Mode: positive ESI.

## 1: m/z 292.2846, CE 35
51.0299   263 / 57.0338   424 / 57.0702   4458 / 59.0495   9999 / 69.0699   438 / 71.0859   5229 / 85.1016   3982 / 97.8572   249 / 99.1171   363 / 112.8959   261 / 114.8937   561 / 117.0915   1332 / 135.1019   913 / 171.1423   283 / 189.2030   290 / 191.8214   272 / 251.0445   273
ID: C16H38NO3+; most likely C16H34O3 as [M+NH4]+. No structure assigned. Retention 22.3 min.
Peak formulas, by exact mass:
- 57.0338 C3H5O+
- 57.0702 C4H9+
- 59.0495 C3H7O+
- 69.0699 C5H9+
- 71.0859 C5H11+
- 85.1016 C6H13+
- 117.0915 C6H13O2+
- 135.1019 C6H15O3+

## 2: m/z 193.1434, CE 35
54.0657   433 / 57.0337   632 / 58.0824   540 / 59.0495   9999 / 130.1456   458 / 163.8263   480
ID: Composition C9H21O4+; not identified further. Retention 22.3 min.
Peak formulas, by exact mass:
- 57.0337 C3H5O+
- 59.0495 C3H7O+
Ranked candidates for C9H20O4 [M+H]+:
- 2-[2-(2-hydroxypropoxy)propoxy]propan-1-ol, CC(O)COC(C)COC(C)CO: 0.26
- CC(CO)OCCCOCCCO (in silico): 0.04
- 2-[2-(1-hydroxypropan-2-yloxy)propoxy]propan-1-ol, CC(CO)OCC(C)OC(C)CO: 0.03
- not listed: 0.67

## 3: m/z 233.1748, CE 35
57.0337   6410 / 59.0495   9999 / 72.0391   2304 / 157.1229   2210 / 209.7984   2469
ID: Composition C12H25O4+; not identified further. Retention 22.4 min.
Peak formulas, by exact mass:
- 57.0337 C3H5O+
- 59.0495 C3H7O+
- 157.1229 C9H17O2+
Ranked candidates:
- 2-(2-methoxyethoxy)ethyl heptanoate, CCCCCCC(=O)OCCOCCOC as [M+H]+: 0.28
- Tetrapropylene glycol, CC(O)COC(C)COC(C)COC(C)CO as [M+H-H2O]+: 0.12
- 3-[3-(3-prop-2-enoxypropoxy)propoxy]propan-1-ol, C=CCOCCCOCCCOCCCO as [M+H]+: 0.04
- CC(O)COCCCCCCCCC(=O)O as [M+H]+ (in silico): 0.03
- not listed: 0.53

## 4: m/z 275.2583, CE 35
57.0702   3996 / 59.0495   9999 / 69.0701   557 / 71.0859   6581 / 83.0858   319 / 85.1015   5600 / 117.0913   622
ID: C16H35O3+; most likely C16H34O3 as [M+H]+. No structure assigned. Retention 22.4 min.
Peak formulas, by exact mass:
- 57.0702 C4H9+
- 59.0495 C3H7O+
- 69.0701 C5H9+
- 71.0859 C5H11+
- 85.1015 C6H13+
- 117.0913 C6H13O2+
Ranked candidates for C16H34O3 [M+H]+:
- 1-(1-decoxypropan-2-yloxy)propan-2-ol, CCCCCCCCCCOCC(C)OCC(C)O: 0.11
- CC(C)CCCC(C)CCOCC(C)OCC(C)O (in silico): 0.08
- not listed: 0.81

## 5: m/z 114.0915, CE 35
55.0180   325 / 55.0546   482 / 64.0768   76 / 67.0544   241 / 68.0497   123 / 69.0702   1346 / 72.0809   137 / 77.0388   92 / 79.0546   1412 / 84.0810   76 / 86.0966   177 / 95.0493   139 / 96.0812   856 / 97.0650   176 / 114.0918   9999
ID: Composition C6H12NO+; not identified further. Retention 22.4 min.
Peak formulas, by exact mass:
- 55.0180 C3H3O+
- 55.0546 C4H7+
- 67.0544 C5H7+
- 68.0497 C4H6N+
- 69.0702 C5H9+
- 72.0809 C4H10N+
- 79.0546 C6H7+
- 84.0810 C5H10N+
- 86.0966 C5H12N+
- 96.0812 C6H10N+
- 97.0650 C6H9O+
- 114.0918 C6H12NO+ (precursor)

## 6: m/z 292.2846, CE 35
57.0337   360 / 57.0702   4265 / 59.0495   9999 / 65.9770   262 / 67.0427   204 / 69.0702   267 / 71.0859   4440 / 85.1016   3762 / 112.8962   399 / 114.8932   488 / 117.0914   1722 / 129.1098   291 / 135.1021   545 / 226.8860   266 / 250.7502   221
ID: C16H38NO3+; most likely C16H34O3 as [M+NH4]+. No structure assigned. Retention 22.4 min.
Peak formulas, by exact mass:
- 57.0702 C4H9+
- 59.0495 C3H7O+
- 71.0859 C5H11+
- 85.1016 C6H13+
- 117.0914 C6H13O2+
- 135.1021 C6H15O3+

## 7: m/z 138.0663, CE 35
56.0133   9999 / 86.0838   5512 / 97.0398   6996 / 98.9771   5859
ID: Composition C6H8N3O+; not identified further. Retention 22.4 min.
Peak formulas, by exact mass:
- 56.0133 C2H2NO+
- 97.0398 C4H5N2O+

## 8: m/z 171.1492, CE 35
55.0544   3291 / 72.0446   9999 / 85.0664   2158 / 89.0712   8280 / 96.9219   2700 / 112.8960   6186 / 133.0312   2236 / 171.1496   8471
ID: C9H19N2O+; most likely C9H18N2O as [M+H]+. No structure assigned. Retention 22.4 min.
Peak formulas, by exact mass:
- 55.0544 C4H7+
- 72.0446 C3H6NO+
- 89.0712 C3H9N2O+
- 171.1496 C9H19N2O+ (precursor)
Ranked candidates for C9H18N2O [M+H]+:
- 3-Cyclohexyl-1,1-dimethylurea, CN(C)C(=O)NC1CCCCC1: 0.25
- not listed: 0.75

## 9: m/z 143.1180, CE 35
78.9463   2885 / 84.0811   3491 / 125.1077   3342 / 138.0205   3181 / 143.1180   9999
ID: Composition C7H15N2O+; not identified further. Retention 22.4 min.
Peak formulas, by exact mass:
- 84.0811 C5H10N+
- 125.1077 C7H13N2+
- 143.1180 C7H15N2O+ (precursor)

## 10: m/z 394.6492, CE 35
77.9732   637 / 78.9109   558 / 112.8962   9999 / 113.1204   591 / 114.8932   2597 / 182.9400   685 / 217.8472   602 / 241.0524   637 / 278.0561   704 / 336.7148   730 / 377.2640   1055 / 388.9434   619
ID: Not annotated. Retention 22.5 min.

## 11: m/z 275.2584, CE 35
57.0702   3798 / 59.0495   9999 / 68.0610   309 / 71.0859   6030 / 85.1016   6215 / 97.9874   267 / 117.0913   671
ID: C16H35O3+; most likely C16H34O3 as [M+H]+. No structure assigned. Retention 22.5 min.
Peak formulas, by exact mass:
- 57.0702 C4H9+
- 59.0495 C3H7O+
- 71.0859 C5H11+
- 85.1016 C6H13+
- 117.0913 C6H13O2+
Ranked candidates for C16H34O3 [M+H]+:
- 1-(1-decoxypropan-2-yloxy)propan-2-ol, CCCCCCCCCCOCC(C)OCC(C)O: 0.11
- CC(C)CCCC(C)CCOCC(C)OCC(C)O (in silico): 0.08
- not listed: 0.81

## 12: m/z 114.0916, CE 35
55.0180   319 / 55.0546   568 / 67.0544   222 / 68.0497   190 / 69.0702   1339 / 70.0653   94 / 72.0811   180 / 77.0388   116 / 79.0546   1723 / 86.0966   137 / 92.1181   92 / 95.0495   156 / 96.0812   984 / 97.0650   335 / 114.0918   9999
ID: Composition C6H12NO+; not identified further. Retention 22.5 min.
Peak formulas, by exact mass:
- 55.0180 C3H3O+
- 55.0546 C4H7+
- 67.0544 C5H7+
- 68.0497 C4H6N+
- 69.0702 C5H9+
- 70.0653 C4H8N+
- 72.0811 C4H10N+
- 79.0546 C6H7+
- 86.0966 C5H12N+
- 96.0812 C6H10N+
- 97.0650 C6H9O+
- 114.0918 C6H12NO+ (precursor)

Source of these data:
Source: Vibrio cholerae
Instrument: Thermo Fusion Orbitrap
Study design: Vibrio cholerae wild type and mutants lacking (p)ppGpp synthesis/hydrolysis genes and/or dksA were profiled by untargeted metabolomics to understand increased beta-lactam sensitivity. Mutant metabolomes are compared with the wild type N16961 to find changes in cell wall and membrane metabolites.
Sample metadata: material: bacterial cells; strain: N16961 background; method: hilic pos
Dataset: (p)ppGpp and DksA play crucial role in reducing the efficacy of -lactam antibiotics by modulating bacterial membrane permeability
